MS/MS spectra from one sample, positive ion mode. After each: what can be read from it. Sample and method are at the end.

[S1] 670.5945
(383.3144 6) C23H43O4+; (397.3302 21) C24H45O4+; (411.3485 21) C25H47O4+; (425.3597 17); (439.3781 8) C27H51O4+; (453.3913 38); (467.4071 10); (481.4229 16) C30H57O4+; (495.4409 4) C31H59O4+; (509.4539 8); (523.4654 2); (537.4864 22) C34H65O4+; (565.5130 3); (670.5958 100) C40H80NO6+ precursor
Result: triacylglycerol; TG 37:0; C40H76O6; [M+NH4]+. Sum composition; the individual chains are not resolved. Eluted at 8.9 min.

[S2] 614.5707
(285.2424 1); (313.2741 21) C19H37O3+; (327.2878 4); (341.3036 25) C21H41O3+; (369.3363 1); (577.6830 1); (579.5339 100) C37H71O4+; (597.5464 4) C37H73O5+; (614.5723 18) C37H76NO5+ precursor
Result: Fragments are those of a diacylglycerol. Mass fits DG 16:0_18:0, C37H72O5, as [M+NH4]+. The spectrum gives chain length, not branching or attachment site. Eluted at 8.4 min.

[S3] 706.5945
(263.2379 5) C18H31O+; (265.2527 2); (407.3162 71) C25H43O4+; (409.3319 73) C25H45O4+; (411.3478 5) C25H47O4+; (435.3479 8) C27H47O4+; (489.3944 10) C31H53O4+; (491.4107 3); (517.4230 5) C33H57O4+; (519.4408 9) C33H59O4+; (573.4875 9) C37H65O4+; (601.5192 76) C39H69O4+; (689.5715 14) C43H77O6+; (706.5968 100) C43H80NO6+ precursor
Result: Lipid: TG 40:3 (C43H76O6, [M+NH4]+). Eluted at 8.6 min.

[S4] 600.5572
(133.0857 4); (177.1115 2); (299.2594 10) C18H35O3+; (313.2740 42) C19H37O3+; (327.2896 46) C20H39O3+; (341.3080 10); (383.3154 7); (415.2542 19); (439.3788 3); (527.4708 2); (565.5186 100) C36H69O4+; (583.5259 8); (583.5489 2); (600.5614 85) C36H74NO5+ precursor
Result: Fragments are those of a diacylglycerol. Mass fits DG 16:0_17:0, C36H70O5, as [M+NH4]+. Eluted at 8.0 min.

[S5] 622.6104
(236.2377 15) C16H30N+; (250.2547 2); (252.2672 3); (254.2502 2); (264.2690 30) C18H34N+; (268.2990 4) C18H38N+; (282.2794 5) C18H36NO+; (337.2733 40) C21H37O3+; (339.2889 10) C21H39O3+; (574.5839 2); (586.5898 10) C40H76NO+; (604.6012 100) C40H78NO2+; (605.5530 4); (622.6081 36) C40H80NO3+ precursor
Result: [M+H]+ of Cer 40:1;O2, C40H79NO3 (rule-based lipid annotation). Eluted at 8.5 min.

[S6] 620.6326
(133.0911 1); (252.2644 1); (266.2841 28) C18H36N+; (284.2971 4); (354.3740 9) C23H48NO+; (354.3980 1); (525.2157 1); (533.3350 1); (555.2744 1); (602.6226 31) C41H80NO+; (603.4058 1); (603.6000 1); (618.6502 1); (620.6325 100) C41H82NO2+ precursor
Result: The ion is C41H82NO2+. Likely class: Sphingolipids. (p = 1.00). Eluted at 8.8 min.
Possible structures for C41H81NO2 [M+H]+ (probability): CCCCCCCCCCCCCC=CC(O)C(C)NC(=O)CCCCCCCCCCCCCCCCCCCCCC (in silico) 0.21; other 0.79

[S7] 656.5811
(183.1742 4); (383.3154 14) C23H43O4+; (411.3465 22) C25H47O4+; (439.3779 100) C27H51O4+; (467.4088 22) C29H55O4+; (495.4409 9) C31H59O4+; (523.4700 5) C33H63O4+; (551.5013 3); (656.5806 46) C39H78NO6+ precursor
Result: [M+NH4]+ of TG 36:0, C39H74O6 (rule-based lipid annotation). Only the total of carbons and double bonds is known. Eluted at 8.7 min.

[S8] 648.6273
(250.2513 2); (252.2676 2); (262.2534 28) C18H32N+; (264.2682 19) C18H34N+; (280.2653 3); (282.2812 2); (600.6044 3); (612.6076 10) C42H78NO+; (630.6177 100) C42H80NO2+; (648.6283 25) C42H82NO3+ precursor
Result: Ion C42H82NO3+, likely [M+H]+ of C42H81NO3; structure open. (p = 0.99). Eluted at 8.5 min.

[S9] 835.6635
(184.0714 1); (652.6023 15); (748.6037 1); (775.5202 1); (776.5923 23) C44H84NNaO6P+; (835.6644 100) C47H93N2NaO6P+ precursor
Result: Lipid SM 42:2;O2 (C47H93N2O6P, [M+Na]+); chains and positions are not fixed. (p = 0.95). Eluted at 8.0 min.

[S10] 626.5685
(313.2720 5); (325.2707 1); (327.2900 41) C20H39O3+; (339.2903 39) C21H39O3+; (341.3109 2); (353.3069 6) C22H41O3+; (355.2817 2); (383.3239 1); (521.4499 1); (591.5338 100) C38H71O4+; (609.5063 1); (609.5447 7) C38H73O5+; (626.5730 41) C38H76NO5+ precursor
Result: DG 17:0_18:1, C38H72O5, [M+NH4]+; diacylglycerol by its class-specific fragments. Eluted at 8.2 min.

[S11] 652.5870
(262.1133 4); (295.1932 4); (339.2885 27) C21H39O3+; (353.3048 26) C22H41O3+; (355.3194 10) C22H43O3+; (383.3262 5); (407.3162 4); (411.3511 4); (519.4415 4); (547.4808 11); (564.4096 4); (617.5474 100) C40H73O4+; (635.5497 16); (652.5914 78) C40H78NO5+ precursor
Result: Level 3: DG 37:2 | C40H74O5 | [M+NH4]+. Sum composition; the individual chains are not resolved. Eluted at 8.3 min.

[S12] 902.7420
(293.2089 6); (575.5009 13) C37H67O4+; (603.4578 2); (603.4850 2) C34H67O8+; (603.5353 3) C39H71O4+; (605.4774 11) C37H65O6+; (605.5195 2); (611.4584 3); (629.4767 27) C39H65O6+; (631.4894 4); (815.6971 3) C51H93NO6+•; (867.6969 6); (885.7173 9) C55H97O8+; (902.7476 100) C55H100NO8+ precursor
Result: The ion is C55H100NO8+. Likely class: Glycerolipids. (p = 0.99). Eluted at 8.7 min.

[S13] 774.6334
(184.0744 13); (185.0784 2); (544.4504 1) C31H63NO4P+; (633.5802 16) C41H77O4+; (731.4949 1); (772.1653 1); (774.6328 100) C44H89NO7P+ precursor
Result: Level 3: PC O-36:1 | C44H88NO7P | [M+H]+. Only the total of carbons and double bonds is known. Eluted at 8.0 min.

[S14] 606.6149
(266.2848 34) C18H36N+; (284.2971 4); (340.3560 13) C22H46NO+; (588.6076 35) C40H78NO+; (606.6181 100) C40H80NO2+ precursor
Result: The ion is C40H80NO2+. (p = 1.00). Eluted at 8.5 min.
Possible structures for C40H79NO2 [M+H]+ (probability): N-[(E,2S,3R)-3-hydroxyoctadec-4-en-2-yl]docosanamide, CCCCCCCCCCCCCC=CC(O)C(C)NC(=O)CCCCCCCCCCCCCCCCCCCCC 0.43; CCCCCCCCCCCCCC=CC(O)CCNC(=O)CCCCCCCCCCCCCCCCCCCCC (in silico) 0.03; CCCCCCCCCCCCCC=CCC(CO)NC(=O)CCCCCCCCCCCCCCCCCCCCC (in silico) 0.03; other 0.51

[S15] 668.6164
(311.2591 2); (339.2903 34) C21H39O3+; (341.3074 2); (369.3356 37) C23H45O3+; (383.3157 7) C23H43O4+; (395.3161 13); (397.3696 3); (563.5032 12); (633.5792 100) C41H77O4+; (651.5878 6); (668.6071 63)
Result: diacylglycerol; DG 18:1_20:0; C41H78O5; [M+NH4]+. Double-bond positions are not determined. Eluted at 8.9 min.

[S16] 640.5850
(339.2897 27) C21H39O3+; (341.3058 29) C21H41O3+; (605.5502 100) C39H73O4+; (623.5615 5) C39H75O5+; (640.5872 26) C39H78NO5+ precursor
Result: Ion C39H78NO5+, likely [M+NH4]+ of C39H74O5; structure open. (p = 1.00). Eluted at 8.5 min.

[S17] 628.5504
(155.1438 2); (183.1739 3); (211.2066 1); (355.2841 9) C21H39O4+; (383.3152 20) C23H43O4+; (411.3466 100) C25H47O4+; (439.3782 48) C27H51O4+; (467.4081 13) C29H55O4+; (495.4407 3); (523.4698 8) C33H63O4+; (593.5356 1); (628.5497 75) C37H74NO6+ precursor
Result: [M+NH4]+ of TG 34:0, C37H70O6 (rule-based lipid annotation). Eluted at 8.2 min.

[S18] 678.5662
(243.2099 2) C18H27+; (261.2206 8) C18H29O+; (317.2487 1); (381.2975 4); (383.3152 31) C23H43O4+; (405.3005 36) C25H41O4+; (407.3138 4) C25H43O4+; (409.3295 1); (433.3356 1); (547.4783 2); (573.4865 36) C37H65O4+; (643.5320 2) C41H71O5+; (661.5369 8); (678.5662 100) C41H76NO6+ precursor
Result: Ion C41H76NO6+, likely [M+NH4]+ of C41H72O6; structure open. Likely class: Glycerolipids. (p = 0.97). Eluted at 8.2 min.

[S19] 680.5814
(381.3005 27) C23H41O4+; (383.3164 56) C23H43O4+; (407.3163 39) C25H43O4+; (409.3316 27) C25H45O4+; (435.3473 18) C27H47O4+; (437.3638 6) C27H49O4+; (463.3787 28) C29H51O4+; (465.3935 6) C29H53O4+; (491.4096 22) C31H55O4+; (493.4260 12) C31H57O4+; (519.4414 24) C33H59O4+; (547.4719 21) C35H63O4+; (575.5034 53) C37H67O4+; (680.5819 100) C41H78NO6+ precursor
Result: triacylglycerol; TG 38:2; C41H74O6; [M+NH4]+. Eluted at 8.4 min.

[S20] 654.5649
(355.2849 29) C21H39O4+; (381.3004 32) C23H41O4+; (383.3160 18) C23H43O4+; (409.3318 39) C25H45O4+; (411.3464 5) C25H47O4+; (437.3633 39) C27H49O4+; (439.3777 10) C27H51O4+; (465.3954 8) C29H53O4+; (467.4082 9) C29H55O4+; (493.4252 6) C31H57O4+; (521.4558 31) C33H61O4+; (549.4883 44) C35H65O4+; (577.5190 2) C37H69O4+; (654.5659 100) C39H76NO6+ precursor
Result: Lipid: TG 36:1 (C39H72O6, [M+NH4]+). Only the total of carbons and double bonds is known. Eluted at 8.3 min.

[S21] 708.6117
(409.3313 82) C25H45O4+; (411.3468 77) C25H47O4+; (435.3469 64) C27H47O4+; (437.3626 25) C27H49O4+; (463.3781 30) C29H51O4+; (465.3942 9) C29H53O4+; (491.4093 53) C31H55O4+; (493.4249 11) C31H57O4+; (519.4415 35) C33H59O4+; (521.4561 31) C33H61O4+; (547.4711 28) C35H63O4+; (575.5024 78) C37H67O4+; (603.5340 36) C39H71O4+; (708.6102 100) C43H82NO6+ precursor
Result: Lipid: TG 40:2 (C43H78O6, [M+NH4]+). Eluted at 8.9 min.

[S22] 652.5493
(263.2361 3) C18H31O+; (353.2682 8) C21H37O4+; (355.2841 29) C21H39O4+; (381.3009 21) C23H41O4+; (407.3172 22) C25H43O4+; (409.3333 6) C25H45O4+; (435.3481 23) C27H47O4+; (437.3647 4) C27H49O4+; (463.3788 7) C29H51O4+; (465.3954 5) C29H53O4+; (491.4098 8) C31H55O4+; (519.4412 21) C33H59O4+; (547.4712 34) C35H63O4+; (652.5503 100) C39H74NO6+ precursor
Result: Level 3: TG 36:2 | C39H70O6 | [M+NH4]+. Only the total of carbons and double bonds is known. Eluted at 8.0 min.

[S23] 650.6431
(252.2673 4); (264.2689 47) C18H34N+; (282.2786 7) C18H36NO+; (339.2915 2); (368.3883 1); (602.6271 3); (614.6226 11) C42H80NO+; (632.6304 100); (650.6432 25) C42H84NO3+ precursor
Result: Cer 18:1;O2/24:0, C42H83NO3, [M+H]+; ceramide by its class-specific fragments. Eluted at 8.8 min.

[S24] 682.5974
(265.2512 3); (383.3152 53) C23H43O4+; (409.3306 70) C25H45O4+; (411.3459 16) C25H47O4+; (437.3616 39) C27H49O4+; (439.3766 8) C27H51O4+; (465.3926 42) C29H53O4+; (467.4087 15) C29H55O4+; (493.4240 21) C31H57O4+; (495.4387 7) C31H59O4+; (521.4556 31) C33H61O4+; (549.4867 41) C35H65O4+; (577.5181 41) C37H69O4+; (682.5951 100) C41H80NO6+ precursor
Result: Level 3: TG 38:1 | C41H76O6 | [M+NH4]+. Eluted at 8.8 min.

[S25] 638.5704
(265.2530 3); (337.2741 1); (339.2900 100) C21H39O3+; (341.3054 2); (603.5349 85) C39H71O4+; (621.5463 10) C39H73O5+; (638.5710 32) C39H76NO5+ precursor
Result: DG 18:1_18:1, C39H72O5, [M+NH4]+; diacylglycerol by its class-specific fragments. Chain lengths come from the fragments; sn-positions and double-bond positions are open. Eluted at 8.0 min.

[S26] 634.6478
(266.2852 23) C18H36N+; (284.2947 3) C18H38NO+; (368.3905 10) C24H50NO+; (616.6383 28) C42H82NO+; (632.6402 1); (634.6486 100) C42H84NO2+ precursor
Result: The ion is C42H84NO2+. (p = 1.00). Eluted at 9.0 min.

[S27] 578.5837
(71.0862 1); (81.0748 1); (132.1356 2); (191.1118 1); (219.1015 1); (266.2844 28) C18H36N+; (284.2956 5) C18H38NO+; (312.3273 11) C20H42NO+; (509.2401 2); (518.4672 6); (560.5792 30) C38H74NO+; (560.6051 2); (578.5870 100) C38H76NO2+ precursor
Result: The ion is C38H76NO2+. (p = 1.00). Eluted at 8.1 min.
Possible structures for C38H75NO2 [M+H]+ (probability): N-[(E,2S,3R)-3-hydroxyoctadec-4-en-2-yl]icosanamide, CCCCCCCCCCCCCC=CC(O)C(C)NC(=O)CCCCCCCCCCCCCCCCCCC 0.30; N-[(E,2R)-1-hydroxyoctadec-4-en-2-yl]icosanamide, CCCCCCCCCCCCCC=CCC(CO)NC(=O)CCCCCCCCCCCCCCCCCCC 0.05; other 0.65

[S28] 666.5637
(367.2863 3) C22H39O4+; (369.2974 19); (393.2987 9) C24H41O4+; (407.3163 32) C25H43O4+; (409.3365 5); (421.3317 2) C26H45O4+; (465.3939 2) C29H53O4+; (547.4720 3) C35H63O4+; (561.4870 28) C36H65O4+; (575.4942 4); (575.5093 2); (631.5503 3); (649.5494 3); (666.5660 100) C40H76NO6+ precursor
Result: [M+NH4]+ of TG 37:2, C40H72O6 (rule-based lipid annotation). Sum composition; the individual chains are not resolved. Eluted at 8.3 min.

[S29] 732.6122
(261.2220 3) C18H29O+; (409.3316 3) C25H45O4+; (433.3296 14) C25H46NaO4+; (435.3467 23); (437.3617 22); (487.3778 4) C29H52NaO4+; (515.4081 4) C31H56NaO4+; (517.4263 5); (545.4515 6) C33H62NaO4+; (599.5032 28) C37H68NaO4+; (627.5356 3); (697.5721 3); (715.5840 14) C43H80NaO6+; (732.6094 100) C43H83NNaO6+ precursor
Result: C43H83NNaO6+ fits the precursor and fragments; [M+Na]+ of C43H83NO6. Structure not assigned. Eluted at 8.7 min.

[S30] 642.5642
(341.2982 2); (355.2830 7) C21H39O4+; (369.2994 43) C22H41O4+; (383.3154 24) C23H43O4+; (397.3318 20) C24H45O4+; (411.3526 3); (425.3626 4) C26H49O4+; (467.4058 2); (481.4234 2) C30H57O4+; (509.4555 13) C32H61O4+; (523.4708 12) C33H63O4+; (537.4871 33) C34H65O4+; (607.5590 12); (642.5646 100) C38H76NO6+ precursor
Result: [M+NH4]+ of TG 35:0, C38H72O6 (rule-based lipid annotation). Sum composition; the individual chains are not resolved. Eluted at 8.5 min.

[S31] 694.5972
(395.3143 6) C24H43O4+; (397.3295 24) C24H45O4+; (407.3148 19) C25H43O4+; (409.3296 5) C25H45O4+; (421.3325 16) C26H45O4+; (435.3477 3) C27H47O4+; (437.3579 2); (493.4198 2); (561.4887 4) C36H65O4+; (575.4980 17); (579.5344 51) C37H71O4+; (589.5160 21); (677.5625 3); (694.5959 100) C42H80NO6+ precursor
Result: Level 3: TG 39:2 | C42H76O6 | [M+NH4]+. Eluted at 8.7 min.

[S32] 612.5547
(239.2371 1); (265.2532 1); (311.2585 2); (313.2745 32) C19H37O3+; (339.2904 33) C21H39O3+; (341.3069 2); (577.5192 100) C37H69O4+; (595.5282 7) C37H71O5+; (612.5563 20) C37H74NO5+ precursor
Result: diacylglycerol; DG 16:0_18:1; C37H70O5; [M+NH4]+. Chain lengths come from the fragments; sn-positions and double-bond positions are open. Eluted at 8.0 min.

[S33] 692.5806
(395.3170 16) C24H43O4+; (397.3309 10) C24H45O4+; (405.3027 7); (407.3170 10) C25H43O4+; (419.3118 9); (433.3408 8); (435.3466 4) C27H47O4+; (491.4055 11); (519.4432 8) C33H59O4+; (573.4874 8) C37H65O4+; (587.5028 16) C38H67O4+; (657.5569 5); (675.5822 4) C42H77NO5+•; (692.5825 100) C42H78NO6+ precursor
Result: The ion is C42H78NO6+. (p = 0.91). Eluted at 8.4 min.

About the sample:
Sample origin: Homo sapiens
Material: subcutaneous adipose tissue
Treatment: one hour after acute exercise
Method: QTOF positive mode
Study: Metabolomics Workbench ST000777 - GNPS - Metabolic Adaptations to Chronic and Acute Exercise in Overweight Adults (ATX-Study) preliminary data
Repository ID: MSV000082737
